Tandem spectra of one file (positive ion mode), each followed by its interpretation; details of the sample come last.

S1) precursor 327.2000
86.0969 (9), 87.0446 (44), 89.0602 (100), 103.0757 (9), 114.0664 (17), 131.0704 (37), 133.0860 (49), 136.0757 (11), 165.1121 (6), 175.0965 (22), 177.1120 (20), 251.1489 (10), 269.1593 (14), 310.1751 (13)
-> Composition C14H31O8+; not identified further. Likely class: Organooxygen compounds. (p = 0.98). Retention time: 126 s.
Fragment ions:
- 87.0446 C4H7O2+
- 89.0602 C4H9O2+
- 103.0757 C5H11O2+
- 131.0704 C6H11O3+
- 165.1121 C7H17O4+
- 175.0965 C8H15O4+
- 177.1120 C8H17O4+
- 251.1489 C11H23O6+ loss of C3H8O2
- 269.1593 C11H25O7+ loss of C3H6O

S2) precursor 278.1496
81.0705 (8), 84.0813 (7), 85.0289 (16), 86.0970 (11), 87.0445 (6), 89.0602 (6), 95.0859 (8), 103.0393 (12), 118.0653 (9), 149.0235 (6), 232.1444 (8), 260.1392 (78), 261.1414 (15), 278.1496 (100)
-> Ion formula probably C14H20N3O3+. (p = 0.53). Retention time: 116 s.
Fragment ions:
- 81.0705 C6H9+
- 84.0813 C5H10N+
- 85.0289 C4H5O2+
- 86.0970 C5H12N+
- 87.0445 C4H7O2+
- 95.0859 C7H11+
- 103.0393 C4H7O3+
- 118.0653 C8H8N+
- 149.0235 C8H5O3+
- 232.1444 C13H18N3O+ loss of CH2O2
- 260.1392 C14H18N3O2+ loss of H2O
- 278.1496 C14H20N3O3+ precursor

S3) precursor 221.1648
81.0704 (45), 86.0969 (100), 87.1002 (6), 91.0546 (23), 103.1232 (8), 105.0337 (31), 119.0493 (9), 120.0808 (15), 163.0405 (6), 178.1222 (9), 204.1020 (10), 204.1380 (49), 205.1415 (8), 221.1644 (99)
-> Ion C13H21N2O+, likely [M+H]+ of C13H20N2O; structure open. (p = 0.93). Retention time: 101 s.
Candidates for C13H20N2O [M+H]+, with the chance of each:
- N-(5-aminopentyl)-2-phenylacetamide, NCCCCCNC(=O)Cc1ccccc1 (in silico), p=0.22
- none of these, p=0.78
Fragment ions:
- 81.0704 C6H9+
- 86.0969 C5H12N+
- 91.0546 C7H7+
- 103.1232 C5H15N2+
- 105.0337 C7H5O+
- 119.0493 C8H7O+
- 120.0808 C8H10N+
- 178.1222 C11H16NO+ loss of C2H5N
- 204.1380 C13H18NO+ loss of NH3
- 221.1644 C13H21N2O+ precursor

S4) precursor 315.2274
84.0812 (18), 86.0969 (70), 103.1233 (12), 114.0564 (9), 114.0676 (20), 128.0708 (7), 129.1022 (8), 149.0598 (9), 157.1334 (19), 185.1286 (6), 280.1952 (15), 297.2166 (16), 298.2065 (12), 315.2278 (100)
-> Ion formula probably C16H31N2O4+. (p = 0.70). Retention time: 130 s.
Fragment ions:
- 84.0812 C5H10N+
- 86.0969 C5H12N+
- 103.1233 C5H15N2+
- 128.0708 C6H10NO2+
- 129.1022 C6H13N2O+
- 149.0598 C9H9O2+
- 157.1334 C8H17N2O+
- 185.1286 C9H17N2O2+
- 297.2166 C16H29N2O3+ loss of H2O
- 315.2278 C16H31N2O4+ precursor

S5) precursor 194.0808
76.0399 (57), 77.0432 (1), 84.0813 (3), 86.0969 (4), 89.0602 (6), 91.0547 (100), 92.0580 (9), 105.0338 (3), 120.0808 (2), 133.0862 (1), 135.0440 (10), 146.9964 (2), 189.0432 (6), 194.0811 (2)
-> [M+H]+ of Phenylacetylglycine (C10H11NO3); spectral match. O=C(O)CN=C(O)Cc1ccccc1. (Organic acids and derivatives > Carboxylic acids and derivatives). Retention time: 108 s.
Fragment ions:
- 76.0399 C2H6NO2+
- 91.0547 C7H7+ benzyl/tropylium
- 120.0808 C8H10N+ loss of C2H2O3
- 194.0811 C10H12NO3+ precursor

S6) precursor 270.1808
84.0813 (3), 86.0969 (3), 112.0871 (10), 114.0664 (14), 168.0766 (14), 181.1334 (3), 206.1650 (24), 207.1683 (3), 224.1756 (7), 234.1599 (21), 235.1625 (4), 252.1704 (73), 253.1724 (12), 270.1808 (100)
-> Ion C13H24N3O3+, likely [M+H]+ of C13H23N3O3; structure open. (p = 0.96). Retention time: 129 s.
Fragment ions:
- 84.0813 C5H10N+
- 86.0969 C5H12N+
- 112.0871 C5H10N3+
- 114.0664 C4H8N3O+
- 168.0766 C7H10N3O2+
- 181.1334 C10H17N2O+ loss of C3H7NO2
- 206.1650 C12H20N3+ loss of CH2O2 + H2O
- 224.1756 C12H22N3O+ loss of CH2O2
- 234.1599 C13H20N3O+ loss of 2 H2O
- 252.1704 C13H22N3O2+ loss of H2O
- 270.1808 C13H24N3O3+ precursor

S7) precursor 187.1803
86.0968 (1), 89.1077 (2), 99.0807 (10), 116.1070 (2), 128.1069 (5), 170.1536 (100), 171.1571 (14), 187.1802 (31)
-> Ion C10H23N2O+, likely [M+H]+ of C10H22N2O; structure open. Likely class: Carboximidic acids and derivatives. (p = 0.98). Retention time: 103 s.
Fragment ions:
- 99.0807 C6H11O+ loss of C4H12N2
- 128.1069 C7H14NO+ loss of C3H9N
- 170.1536 C10H20NO+ loss of NH3
- 187.1802 C10H23N2O+ precursor

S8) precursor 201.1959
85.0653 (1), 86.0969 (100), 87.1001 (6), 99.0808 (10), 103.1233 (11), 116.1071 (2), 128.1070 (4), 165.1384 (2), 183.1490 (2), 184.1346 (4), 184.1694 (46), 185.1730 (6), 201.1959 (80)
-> C11H24N2O, [M+H]+, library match (level 2). SMILES CCCCCC(=O)NCCCCCN. Retention time: 116 s.
Fragment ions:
- 86.0969 C5H12N+ (piece *CCCCCN)
- 99.0808 C6H11O+ (piece *C(=O)CCCCC)
- 103.1233 C5H15N2+ (piece *NCCCCCN)
- 116.1071 C6H14NO+ (piece *NC(=O)CCCCC)
- 128.1070 C7H14NO+ (piece *CNC(=O)CCCCC)
- 184.1694 C11H22NO+ loss of NH3
- 201.1959 C11H25N2O+ precursor

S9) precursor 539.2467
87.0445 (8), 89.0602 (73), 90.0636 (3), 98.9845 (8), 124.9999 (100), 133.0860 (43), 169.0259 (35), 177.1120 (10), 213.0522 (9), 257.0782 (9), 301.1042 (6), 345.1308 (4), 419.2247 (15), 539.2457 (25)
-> Ion C20H44O14P+, likely [M+H]+ of C20H43O14P; structure open. Likely class: Organic phosphoric acids and derivatives. (p = 0.95). Retention time: 117 s.
Candidates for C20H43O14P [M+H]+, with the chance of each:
- O=P(O)(O)OCCOCCOCCOCCOCCOCCOCCOCCOCCOCCO (in silico), p=0.09
- O=P(O)(OCCOCCOCCOCCOCCO)OCCOCCOCCOCCOCCO (in silico), p=0.08
- none of these, p=0.83
Fragment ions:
- 87.0445 C4H7O2+
- 89.0602 C4H9O2+
- 98.9845 H4O4P+
- 124.9999 C2H6O4P+
- 169.0259 C4H10O5P+
- 177.1120 C8H17O4+
- 213.0522 C6H14O6P+
- 257.0782 C8H18O7P+
- 301.1042 C10H22O8P+
- 345.1308 C12H26O9P+
- 539.2457 C20H44O14P+ precursor

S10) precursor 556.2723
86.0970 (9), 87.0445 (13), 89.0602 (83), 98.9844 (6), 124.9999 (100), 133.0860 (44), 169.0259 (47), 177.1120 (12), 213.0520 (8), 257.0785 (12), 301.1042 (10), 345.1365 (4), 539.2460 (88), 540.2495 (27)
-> Ion C20H47NO14P+, likely [M+NH4]+ of C20H43O14P; structure open. Likely class: Organic phosphoric acids and derivatives. (p = 0.92). Retention time: 113 s.
Candidates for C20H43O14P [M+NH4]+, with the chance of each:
- O=P(O)(O)OCCOCCOCCOCCOCCOCCOCCOCCOCCOCCO (in silico), p=0.14
- O=P(O)(OCCOCCOCCOCCOCCO)OCCOCCOCCOCCOCCO (in silico), p=0.05
- none of these, p=0.81
Fragment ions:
- 87.0445 C4H7O2+
- 89.0602 C4H9O2+
- 98.9844 H4O4P+
- 124.9999 C2H6O4P+
- 169.0259 C4H10O5P+
- 177.1120 C8H17O4+
- 213.0520 C6H14O6P+
- 257.0785 C8H18O7P+
- 301.1042 C10H22O8P+
- 539.2460 C20H44O14P+ loss of NH3

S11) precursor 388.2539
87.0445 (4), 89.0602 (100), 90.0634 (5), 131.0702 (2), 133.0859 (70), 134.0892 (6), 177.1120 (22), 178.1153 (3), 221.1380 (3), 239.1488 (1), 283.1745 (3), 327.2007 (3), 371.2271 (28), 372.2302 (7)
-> Octaethylene glycol, OCCOCCOCCOCCOCCOCCOCCOCCO; C16H34O9, [M+NH4]+. No standard was run. Likely class: Organooxygen compounds. (p = 0.90). Retention time: 116 s.
Candidates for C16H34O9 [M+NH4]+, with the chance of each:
- Octaethylene glycol, OCCOCCOCCOCCOCCOCCOCCOCCO, p=0.90
- none of these, p=0.10
Fragment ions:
- 89.0602 C4H9O2+ (piece *CCOCCO)
- 177.1120 C8H17O4+ (piece *CCOCCOCCOCCO)
- 371.2271 C16H35O9+ loss of NH3

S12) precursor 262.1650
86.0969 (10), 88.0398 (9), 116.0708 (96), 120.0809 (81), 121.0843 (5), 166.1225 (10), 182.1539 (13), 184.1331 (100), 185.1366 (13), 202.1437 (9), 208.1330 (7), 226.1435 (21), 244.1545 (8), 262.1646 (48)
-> Ion C12H24NO5+, likely [M+H]+ of C12H23NO5; structure open. (p = 0.98). Retention time: 114 s.
Fragment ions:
- 86.0969 C5H12N+
- 88.0398 C3H6NO2+
- 116.0708 C5H10NO2+
- 120.0809 C8H10N+
- 166.1225 C10H16NO+ loss of C2H8O4
- 182.1539 C11H20NO+ loss of CH4O4
- 184.1331 C10H18NO2+ loss of C2H6O3
- 202.1437 C10H20NO3+ loss of C2H4O2
- 208.1330 C12H18NO2+ loss of 3 H2O
- 226.1435 C12H20NO3+ loss of 2 H2O
- 244.1545 C12H22NO4+ loss of H2O
- 262.1646 C12H24NO5+ precursor

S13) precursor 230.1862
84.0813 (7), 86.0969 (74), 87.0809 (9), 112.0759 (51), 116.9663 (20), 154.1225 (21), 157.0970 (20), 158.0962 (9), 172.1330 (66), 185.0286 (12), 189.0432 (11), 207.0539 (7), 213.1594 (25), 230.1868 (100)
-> Ion formula probably C11H24N3O2+. (p = 0.80). Retention time: 107 s.
Fragment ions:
- 84.0813 C5H10N+
- 86.0969 C5H12N+
- 87.0809 C5H11O+
- 112.0759 C6H10NO+
- 154.1225 C9H16NO+ loss of C2H8N2O
- 157.0970 C7H13N2O2+ loss of C4H11N
- 172.1330 C9H18NO2+ loss of C2H6N2
- 213.1594 C11H21N2O2+ loss of NH3
- 230.1868 C11H24N3O2+ precursor

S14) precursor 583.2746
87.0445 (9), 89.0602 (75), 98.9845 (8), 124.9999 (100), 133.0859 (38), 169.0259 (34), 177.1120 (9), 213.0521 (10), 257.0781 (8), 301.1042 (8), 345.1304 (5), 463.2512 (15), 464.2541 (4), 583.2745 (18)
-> Ion C22H48O15P+, likely [M+H]+ of C22H47O15P; structure open. Likely class: Organic phosphoric acids and derivatives. (p = 0.94). Retention time: 123 s.
Candidates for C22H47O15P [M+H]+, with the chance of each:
- O=P(O)(O)OCCOCCOCCOCCOCCOCCOCCOCCOCCOCCOCCO (in silico), p=0.20
- none of these, p=0.80
Fragment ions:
- 87.0445 C4H7O2+
- 89.0602 C4H9O2+
- 98.9845 H4O4P+
- 124.9999 C2H6O4P+
- 169.0259 C4H10O5P+
- 177.1120 C8H17O4+
- 213.0521 C6H14O6P+
- 257.0781 C8H18O7P+
- 301.1042 C10H22O8P+
- 345.1304 C12H26O9P+
- 583.2745 C22H48O15P+ precursor

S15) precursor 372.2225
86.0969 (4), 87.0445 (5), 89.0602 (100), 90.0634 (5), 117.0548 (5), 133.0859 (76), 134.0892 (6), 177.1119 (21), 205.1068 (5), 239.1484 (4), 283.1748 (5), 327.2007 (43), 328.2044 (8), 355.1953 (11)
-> Ion C15H34NO9+, likely [M+NH4]+ of C15H30O9; structure open. Likely class: Carboxylic acids and derivatives. (p = 0.97). Retention time: 130 s.
Candidates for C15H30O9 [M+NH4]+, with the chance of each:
- O=C(O)CCOCCOCCOCCOCCOCCOCCO, p=0.43
- COC(=O)COCCOCCOCCOCCOCCOCCO, p=0.09
- none of these, p=0.48
Fragment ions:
- 87.0445 C4H7O2+
- 89.0602 C4H9O2+
- 117.0548 C5H9O3+
- 177.1119 C8H17O4+
- 283.1748 C12H27O7+ loss of C3H7NO2
- 327.2007 C14H31O8+ loss of CH3NO
- 355.1953 C15H31O9+ loss of NH3

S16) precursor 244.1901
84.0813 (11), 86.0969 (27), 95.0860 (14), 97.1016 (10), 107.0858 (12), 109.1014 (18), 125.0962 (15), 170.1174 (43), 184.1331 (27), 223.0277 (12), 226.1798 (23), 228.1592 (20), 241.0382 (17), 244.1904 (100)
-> Ion C13H26NO3+, likely [M+H]+ of C13H25NO3; structure open. (p = 0.76). Retention time: 126 s.
Fragment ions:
- 84.0813 C5H10N+
- 86.0969 C5H12N+
- 95.0860 C7H11+
- 97.1016 C7H13+
- 107.0858 C8H11+
- 109.1014 C8H13+
- 125.0962 C8H13O+
- 170.1174 C9H16NO2+ loss of C4H10O
- 184.1331 C10H18NO2+ loss of C3H8O
- 226.1798 C13H24NO2+ loss of H2O
- 228.1592 C12H22NO3+ loss of CH4
- 244.1904 C13H26NO3+ precursor

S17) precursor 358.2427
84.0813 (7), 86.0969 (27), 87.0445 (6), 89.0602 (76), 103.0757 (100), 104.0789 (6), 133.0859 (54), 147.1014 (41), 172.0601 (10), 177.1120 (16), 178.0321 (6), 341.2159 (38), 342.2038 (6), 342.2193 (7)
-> Composition C15H36NO8+; not identified further. Likely class: Organooxygen compounds. (p = 0.99). Retention time: 129 s.
Fragment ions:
- 87.0445 C4H7O2+
- 89.0602 C4H9O2+
- 103.0757 C5H11O2+
- 147.1014 C7H15O3+
- 172.0601 C7H10NO4+
- 177.1120 C8H17O4+
- 341.2159 C15H33O8+ loss of NH3

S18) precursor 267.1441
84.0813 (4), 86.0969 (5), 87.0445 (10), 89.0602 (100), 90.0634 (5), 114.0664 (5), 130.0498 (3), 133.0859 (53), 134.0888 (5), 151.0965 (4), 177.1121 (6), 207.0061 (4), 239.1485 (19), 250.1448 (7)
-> Ion C11H23O7+, likely [M+H]+ of C11H22O7; structure open. (p = 0.92). Retention time: 98 s.
Candidates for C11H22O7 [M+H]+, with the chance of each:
- O=COCCOCCOCCOCCOCCO (in silico), p=0.20
- none of these, p=0.80
Fragment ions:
- 87.0445 C4H7O2+
- 89.0602 C4H9O2+
- 151.0965 C6H15O4+
- 177.1121 C8H17O4+ loss of C3H6O3
- 239.1485 C10H23O6+ loss of CO

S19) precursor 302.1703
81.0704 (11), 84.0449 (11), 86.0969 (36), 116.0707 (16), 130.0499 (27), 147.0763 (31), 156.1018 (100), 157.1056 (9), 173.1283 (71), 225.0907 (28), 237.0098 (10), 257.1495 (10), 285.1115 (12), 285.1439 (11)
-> Formula only (level 4): C13H23N3O5, [M+H]+. Retention time: 121 s.
Fragment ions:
- 81.0704 C6H9+
- 84.0449 C4H6NO+
- 86.0969 C5H12N+
- 116.0707 C5H10NO2+
- 130.0499 C5H8NO3+
- 147.0763 C5H11N2O3+
- 156.1018 C8H14NO2+
- 173.1283 C8H17N2O2+
- 257.1495 C12H21N2O4+ loss of CH3NO
- 285.1439 C13H21N2O5+ loss of NH3

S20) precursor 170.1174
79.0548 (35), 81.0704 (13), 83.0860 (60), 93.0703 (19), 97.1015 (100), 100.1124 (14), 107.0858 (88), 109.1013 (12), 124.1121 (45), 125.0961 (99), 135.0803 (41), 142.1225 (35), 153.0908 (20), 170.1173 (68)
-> Composition C9H16NO2+; not identified further. (p = 1.00). Retention time: 127 s.
Fragment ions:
- 79.0548 C6H7+ loss of C3H9NO2
- 81.0704 C6H9+ loss of C3H7NO2
- 83.0860 C6H11+ loss of C3H5NO2
- 93.0703 C7H9+ loss of C2H7NO2
- 97.1015 C7H13+ loss of C2H3NO2
- 100.1124 C6H14N+ loss of C3H2O2
- 107.0858 C8H11+ loss of CH5NO2
- 109.1013 C8H13+ loss of CH3NO2
- 124.1121 C8H14N+ loss of CH2O2
- 125.0961 C8H13O+ loss of CH3NO
- 135.0803 C9H11O+ loss of H2O + NH3
- 142.1225 C8H16NO+ loss of CO
- 153.0908 C9H13O2+ loss of NH3
- 170.1173 C9H16NO2+ precursor

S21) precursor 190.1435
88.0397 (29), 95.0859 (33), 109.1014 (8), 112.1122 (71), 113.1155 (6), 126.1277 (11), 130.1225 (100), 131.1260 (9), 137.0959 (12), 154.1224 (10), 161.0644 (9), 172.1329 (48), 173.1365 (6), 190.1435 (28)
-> Composition C9H20NO3+; not identified further. Likely class: Carboxylic acids and derivatives. (p = 1.00). Retention time: 104 s.
Fragment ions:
- 88.0397 C3H6NO2+
- 95.0859 C7H11+ loss of C2H9NO3
- 109.1014 C8H13+ loss of CH7NO3
- 112.1122 C7H14N+ loss of C2H6O3
- 126.1277 C8H16N+ loss of CH2O2 + H2O
- 130.1225 C7H16NO+ loss of C2H4O2
- 137.0959 C9H13O+ loss of 2 H2O + NH3
- 154.1224 C9H16NO+ loss of 2 H2O
- 172.1329 C9H18NO2+ loss of H2O
- 190.1435 C9H20NO3+ precursor

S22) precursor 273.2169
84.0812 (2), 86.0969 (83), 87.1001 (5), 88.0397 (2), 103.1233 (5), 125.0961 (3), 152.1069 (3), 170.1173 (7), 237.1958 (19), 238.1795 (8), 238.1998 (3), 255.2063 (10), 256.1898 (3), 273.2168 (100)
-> Ion C14H29N2O3+, likely [M+H]+ of C14H28N2O3; structure open. Likely class: Fatty Acyls. (p = 0.99). Retention time: 125 s.
Candidates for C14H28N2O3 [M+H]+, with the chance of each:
- NCCCCCNC(=O)CCCCCCCC(=O)O (in silico), p=0.20
- none of these, p=0.80
Fragment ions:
- 86.0969 C5H12N+
- 103.1233 C5H15N2+
- 170.1173 C9H16NO2+
- 237.1958 C14H25N2O+ loss of 2 H2O
- 238.1795 C14H24NO2+ loss of H2O + NH3
- 255.2063 C14H27N2O2+ loss of H2O
- 256.1898 C14H26NO3+ loss of NH3
- 273.2168 C14H29N2O3+ precursor

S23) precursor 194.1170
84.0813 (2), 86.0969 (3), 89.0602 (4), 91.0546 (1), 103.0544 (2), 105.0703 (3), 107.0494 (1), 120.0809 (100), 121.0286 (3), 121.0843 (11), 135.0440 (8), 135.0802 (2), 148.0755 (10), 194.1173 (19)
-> Composition C11H16NO2+; not identified further. (p = 1.00). Retention time: 128 s.
Fragment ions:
- 120.0809 C8H10N+ loss of C3H6O2
- 135.0440 C8H7O2+ loss of C3H9N
- 148.0755 C9H10NO+ loss of C2H6O
- 194.1173 C11H16NO2+ precursor

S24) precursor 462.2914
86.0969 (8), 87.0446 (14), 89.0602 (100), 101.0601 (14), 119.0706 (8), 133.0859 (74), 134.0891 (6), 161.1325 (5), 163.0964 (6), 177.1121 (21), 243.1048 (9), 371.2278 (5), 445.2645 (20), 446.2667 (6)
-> Composition C19H44NO11+; not identified further. (p = 0.98). Retention time: 121 s.
Fragment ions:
- 87.0446 C4H7O2+
- 89.0602 C4H9O2+
- 101.0601 C5H9O2+
- 119.0706 C5H11O3+
- 161.1325 C12H17+
- 163.0964 C7H15O4+
- 177.1121 C8H17O4+
- 371.2278 C16H35O9+ loss of C3H9NO2
- 445.2645 C19H41O11+ loss of NH3

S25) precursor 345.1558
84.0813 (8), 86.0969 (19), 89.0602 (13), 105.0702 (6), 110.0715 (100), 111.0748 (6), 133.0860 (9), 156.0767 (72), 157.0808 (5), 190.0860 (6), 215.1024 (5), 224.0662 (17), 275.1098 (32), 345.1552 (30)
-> Ion C17H21N4O4+, likely [M+H]+ of C17H20N4O4; structure open. Likely class: Carboxylic acids and derivatives. (p = 0.97). Retention time: 117 s.
Candidates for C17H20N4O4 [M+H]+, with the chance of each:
- O=C(CC(=O)NC(Cc1cnc[nH]1)C(=O)O)NCCc1ccccc1 (in silico), p=0.22
- none of these, p=0.78
Fragment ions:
- 84.0813 C5H10N+
- 86.0969 C5H12N+
- 105.0702 C8H9+
- 110.0715 C5H8N3+
- 156.0767 C6H10N3O2+
- 190.0860 C11H12NO2+
- 215.1024 C9H15N2O4+
- 224.0662 C9H10N3O4+
- 345.1552 C17H21N4O4+ precursor

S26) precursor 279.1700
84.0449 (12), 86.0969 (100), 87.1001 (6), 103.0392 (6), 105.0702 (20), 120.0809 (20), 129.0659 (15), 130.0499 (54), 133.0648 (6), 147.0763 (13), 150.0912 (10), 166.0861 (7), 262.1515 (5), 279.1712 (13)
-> Ion C15H23N2O3+, likely [M+H]+ of C15H22N2O3; structure open. Likely class: Carboxylic acids and derivatives. (p = 0.92). Retention time: 128 s.
Fragment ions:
- 84.0449 C4H6NO+
- 86.0969 C5H12N+
- 103.0392 C4H7O3+
- 105.0702 C8H9+
- 120.0809 C8H10N+
- 129.0659 C5H9N2O2+
- 130.0499 C5H8NO3+
- 133.0648 C9H9O+
- 147.0763 C5H11N2O3+
- 150.0912 C9H12NO+
- 166.0861 C9H12NO2+
- 279.1712 C15H23N2O3+ precursor

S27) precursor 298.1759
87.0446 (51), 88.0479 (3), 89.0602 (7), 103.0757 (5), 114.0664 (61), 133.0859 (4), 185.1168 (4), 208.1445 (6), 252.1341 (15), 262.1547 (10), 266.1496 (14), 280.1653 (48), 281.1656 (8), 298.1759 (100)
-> Formula only (level 4): ion C14H24N3O4+; adduct uncertain. Retention time: 117 s.
Fragment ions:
- 87.0446 C4H7O2+
- 103.0757 C5H11O2+
- 114.0664 C4H8N3O+
- 185.1168 C10H17O3+
- 208.1445 C11H18N3O+ loss of C3H6O3
- 252.1341 C12H18N3O3+ loss of C2H6O
- 262.1547 C14H20N3O2+ loss of 2 H2O
- 266.1496 C13H20N3O3+ loss of CH4O
- 280.1653 C14H22N3O3+ loss of H2O
- 298.1759 C14H24N3O4+ precursor

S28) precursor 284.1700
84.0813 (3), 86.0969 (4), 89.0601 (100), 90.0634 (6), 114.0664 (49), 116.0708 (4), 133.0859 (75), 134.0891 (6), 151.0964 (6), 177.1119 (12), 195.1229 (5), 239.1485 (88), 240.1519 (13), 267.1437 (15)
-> Ion C11H26NO7+, likely [M+NH4]+ of C11H22O7; structure open. (p = 0.97). Retention time: 104 s.
Candidates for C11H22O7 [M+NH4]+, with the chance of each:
- O=COCCOCCOCCOCCOCCO (in silico), p=0.21
- none of these, p=0.79
Fragment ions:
- 89.0601 C4H9O2+
- 151.0964 C6H15O4+
- 177.1119 C8H17O4+
- 195.1229 C8H19O5+ loss of C3H7NO2
- 239.1485 C10H23O6+ loss of CH3NO
- 267.1437 C11H23O7+ loss of NH3

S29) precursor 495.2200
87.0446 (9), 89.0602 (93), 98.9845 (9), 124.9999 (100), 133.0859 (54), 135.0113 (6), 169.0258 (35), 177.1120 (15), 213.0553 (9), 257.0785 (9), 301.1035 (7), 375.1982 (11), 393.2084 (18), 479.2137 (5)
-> Ion C18H40O13P+, likely [M+H]+ of C18H39O13P; structure open. Likely class: Organic phosphoric acids and derivatives. (p = 0.97). Retention time: 100 s.
Candidates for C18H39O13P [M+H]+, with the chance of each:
- O=P(O)(O)OCCOCCOCCOCCOCCOCCOCCOCCOCCO (in silico), p=0.19
- tris[2-[2-(2-hydroxyethoxy)ethoxy]ethyl] phosphate, O=P(OCCOCCOCCO)(OCCOCCOCCO)OCCOCCOCCO, p=0.05
- none of these, p=0.76
Fragment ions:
- 87.0446 C4H7O2+
- 89.0602 C4H9O2+
- 98.9845 H4O4P+
- 124.9999 C2H6O4P+
- 169.0258 C4H10O5P+
- 177.1120 C8H17O4+
- 213.0553 C13H9O3+
- 257.0785 C8H18O7P+

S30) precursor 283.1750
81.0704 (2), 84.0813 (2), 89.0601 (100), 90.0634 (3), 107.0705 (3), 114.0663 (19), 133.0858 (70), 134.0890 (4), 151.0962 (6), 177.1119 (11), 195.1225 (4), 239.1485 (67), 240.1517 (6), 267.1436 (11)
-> [M+H]+ of C12H26O7. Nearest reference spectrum Hexaethylene glycol, O(CCOCCO)CCOCCOCCOCCO; the fit is partial, so an isomer is as likely. Class: Organooxygen compounds. Retention time: 98 s.
Fragment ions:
- 89.0601 C4H9O2+
- 151.0962 C6H15O4+
- 177.1119 C8H17O4+
- 195.1225 C8H19O5+ loss of C4H8O2
- 239.1485 C10H23O6+ loss of C2H4O

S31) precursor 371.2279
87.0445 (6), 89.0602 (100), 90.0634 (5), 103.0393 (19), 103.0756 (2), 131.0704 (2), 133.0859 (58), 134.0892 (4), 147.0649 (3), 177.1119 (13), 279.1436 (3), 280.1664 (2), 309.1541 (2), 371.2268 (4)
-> Composition C16H35O9+; not identified further. Likely class: Organooxygen compounds. May be an in-source fragment. (p = 0.99). Retention time: 114 s.
Fragment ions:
- 87.0445 C4H7O2+
- 89.0602 C4H9O2+
- 103.0393 C4H7O3+
- 177.1119 C8H17O4+
- 371.2268 C16H35O9+ precursor

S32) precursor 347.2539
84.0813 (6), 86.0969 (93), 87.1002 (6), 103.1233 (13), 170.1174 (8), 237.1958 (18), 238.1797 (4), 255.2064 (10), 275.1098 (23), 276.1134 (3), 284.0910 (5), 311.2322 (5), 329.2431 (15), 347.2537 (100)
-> Ion C17H35N2O5+, likely [M+H]+ of C17H34N2O5; structure open. (p = 0.88). Retention time: 123 s.
Candidates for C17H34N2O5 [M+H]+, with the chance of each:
- NCCCCCNC(=O)CCCCCCCC(=O)OCC(O)CO (in silico), p=0.13
- NCCCCNC(=O)CCCCCCCCC(=O)OCC(O)CO (in silico), p=0.04
- none of these, p=0.83
Fragment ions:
- 84.0813 C5H10N+
- 86.0969 C5H12N+
- 103.1233 C5H15N2+
- 170.1174 C9H16NO2+
- 237.1958 C14H25N2O+
- 238.1797 C14H24NO2+
- 255.2064 C14H27N2O2+ loss of C3H8O3
- 311.2322 C17H31N2O3+ loss of 2 H2O
- 329.2431 C17H33N2O4+ loss of H2O
- 347.2537 C17H35N2O5+ precursor

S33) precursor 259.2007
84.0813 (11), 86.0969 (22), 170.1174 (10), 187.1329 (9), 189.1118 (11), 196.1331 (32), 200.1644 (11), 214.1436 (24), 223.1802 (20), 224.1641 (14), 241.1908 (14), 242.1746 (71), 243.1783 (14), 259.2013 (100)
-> Ion C13H27N2O3+, likely [M+H]+ of C13H26N2O3; structure open. Likely class: Fatty Acyls. (p = 0.95). Retention time: 109 s.
Candidates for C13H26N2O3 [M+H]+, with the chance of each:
- NCCCCNC(=O)CCCCCCCC(=O)O (in silico), p=0.18
- none of these, p=0.82
Fragment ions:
- 84.0813 C5H10N+
- 86.0969 C5H12N+
- 170.1174 C9H16NO2+ loss of C4H11NO
- 187.1329 C10H19O3+ loss of C3H8N2
- 196.1331 C11H18NO2+ loss of C2H9NO
- 200.1644 C11H22NO2+ loss of C2H5NO
- 214.1436 C11H20NO3+ loss of C2H7N
- 223.1802 C13H23N2O+ loss of 2 H2O
- 224.1641 C13H22NO2+ loss of H2O + NH3
- 241.1908 C13H25N2O2+ loss of H2O
- 242.1746 C13H24NO3+ loss of NH3
- 259.2013 C13H27N2O3+ precursor

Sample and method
Organism or sample type: Homo sapiens
Instrument: Q Exactive
Preparation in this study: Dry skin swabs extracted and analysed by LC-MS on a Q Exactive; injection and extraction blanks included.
Sample: material: skin swab, left hip (dry swab); clinical group: post rupture; time: 18 days since placement
Study: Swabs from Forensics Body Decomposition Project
